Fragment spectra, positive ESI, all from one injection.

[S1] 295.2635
INTENSE (over 25%): [263.2385 [C18H31O+ loss of CH4O]; 295.2642 [C19H35O2+ (precursor)]; 245.2297; 237.2239; 147.1156 [C11H15+ loss of C8H20O2]; 95.0862 [C7H11+]; 219.2100 [C16H27+ loss of C3H8O2]; 255.2355]
MODERATE (5 to 25%): [93.0690 [C7H9+]; 97.1011 [C7H13+ loss of C12H22O2]; 215.1818; 163.1491 [C12H19+ loss of C7H16O2]; 139.1128 [C9H15O+ loss of C10H20O]; 111.1131]
Assignment: Ion formula C19H35O2+; adduct and structure open. Likely class: Fatty Acyls. (p = 0.95). It comes off at 7.1 min.

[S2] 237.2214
INTENSE (over 25%): [237.2216 [C16H29O+ (precursor)]]
MODERATE (5 to 25%): [219.2110 [C16H27+ loss of H2O]; 163.1503; 123.1162 [C9H15+ loss of C7H14O]; 149.1321 [C11H17+ loss of C5H12O]]
FAINT (up to 5%): [109.1019 [C8H13+ loss of C8H16O]; 97.0642 [C6H9O+ loss of C10H20]; 81.0718; 111.0810 [C7H11O+ loss of C9H18]; 95.0835; 137.1313 [C10H17+ loss of C6H12O]; 135.1151; 121.1028; 167.1408]
Assignment: Ion formula C16H29O+; adduct and structure open. Possibly formed in the source. (p = 1.00). It comes off at 7.2 min.

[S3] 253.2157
INTENSE (over 25%): [235.2049 [C16H27O+ loss of H2O]; 111.1151; 253.2168 [C16H29O2+ (precursor)]; 125.1321 [C9H17+ loss of C7H12O2]]
MODERATE (5 to 25%): [97.1001 [C7H13+ loss of C9H16O2]; 217.1951 [C16H25+ loss of 2 H2O]; 236.2094; 183.1404; 161.1304; 218.2021; 109.0990; 151.1468 [C11H19+ loss of C5H10O2]; 165.1273 [C11H17O+ loss of C5H12O]; 177.1619]
Assignment: Ion formula C16H29O2+; adduct and structure open. (p = 0.99). It comes off at 6.8 min.

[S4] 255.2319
INTENSE (over 25%): [237.2213 [C16H29O+ loss of H2O]; 219.2106 [C16H27+ loss of 2 H2O]; 255.2319 [C16H31O2+ (precursor)]]
MODERATE (5 to 25%): [238.2250; 153.1278 [C10H17O+ loss of C6H14O]; 139.1105 [C9H15O+ loss of C7H16O]; 171.1373 [C10H19O2+ loss of C6H12]; 167.1434 [C11H19O+ loss of C5H12O]; 135.1167 [C10H15+ loss of C6H16O2]; 220.2131; 125.0953 [C8H13O+ loss of C8H18O]; 149.1316; 157.1212 [C9H17O2+ loss of C7H14]; 199.1691 [C12H23O2+ loss of C4H8]]
Assignment: Ion formula C16H31O2+; adduct and structure open. (p = 1.00). It comes off at 7.2 min.

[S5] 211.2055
INTENSE (over 25%): [95.0857 [C7H11+ loss of C7H16O]; 211.2056 [C14H27O+ (precursor)]]
MODERATE (5 to 25%): [109.1023 [C8H13+ loss of C6H14O]; 127.1476 [C9H19+ loss of C5H8O]; 112.1190; 123.1168 [C9H15+ loss of C5H12O]; 193.2012; 85.0641 [C5H9O+ loss of C9H18]; 137.1327 [C10H17+ loss of C4H10O]; 111.1128; 98.1094; 83.0890; 96.0896; 152.1472]
Assignment: Ion formula C14H27O+; adduct and structure open. (p = 0.91). It comes off at 7.0 min.

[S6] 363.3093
INTENSE (over 25%): [363.3097 [C20H43O5+ (precursor)]; 195.1225 [C8H19O5+ loss of C12H24]]
MODERATE (5 to 25%): [133.0848; 89.0583; 257.2453 [C16H33O2+ loss of C4H10O3]; 177.1123; 107.0715; 85.1032; 113.1324 [C8H17+]]
FAINT (up to 5%): [151.1156; 109.1019 [C8H13+]; 169.1937 [C12H25+ loss of C8H18O5]; 196.1209; 301.2696]
Assignment: Ion formula C20H43O5+; adduct and structure open. Likely class: Organooxygen compounds. (p = 0.98). It comes off at 6.7 min.

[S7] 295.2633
INTENSE (over 25%): [237.2214 [C16H29O+ loss of C3H6O]; 255.2303 [C16H31O2+ loss of C3H4]; 219.2111 [C16H27+ loss of C3H8O2]; 263.2346 [C18H31O+ loss of CH4O]]
MODERATE (5 to 25%): [249.2221 [C17H29O+ loss of C2H6O]; 171.1386 [C10H19O2+ loss of C9H16]; 245.2286; 185.1570; 97.1024; 125.0964 [C8H13O+ loss of C11H22O]; 165.1626 [C12H21+ loss of C7H14O2]; 121.1044; 133.0992; 83.0835]
Assignment: Ion formula C19H35O2+; adduct and structure open. (p = 1.00). It comes off at 7.2 min.

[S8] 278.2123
INTENSE (over 25%): [278.2103 [C17H28NO2+ (precursor)]; 166.0861 [C9H12NO2+ loss of C8H16]]
MODERATE (5 to 25%): [167.0876]
FAINT (up to 5%): [151.0620]
Assignment: C17H27NO2, seen as [M+H]+; assigned to 2-Ethylhexyl 4-(dimethylamino)benzoate, CCCCC(CC)COC(=O)c1ccc(N(C)C)cc1. Likely class: Benzene and substituted derivatives. (p = 0.96). It comes off at 7.2 min.
Candidates for C17H27NO2 [M+H]+, with the chance of each: 2-Ethylhexyl 4-(dimethylamino)benzoate, CCCCC(CC)COC(=O)c1ccc(N(C)C)cc1, p=0.96; something else, p=0.04

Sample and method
Species: Homo sapiens
Mass spectrometer: maXis
Preparation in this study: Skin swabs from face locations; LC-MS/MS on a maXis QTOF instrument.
Run details: treatment: Colgate facial cleanser; time: day 14, 0 hours after use; material: facial skin swab
Project: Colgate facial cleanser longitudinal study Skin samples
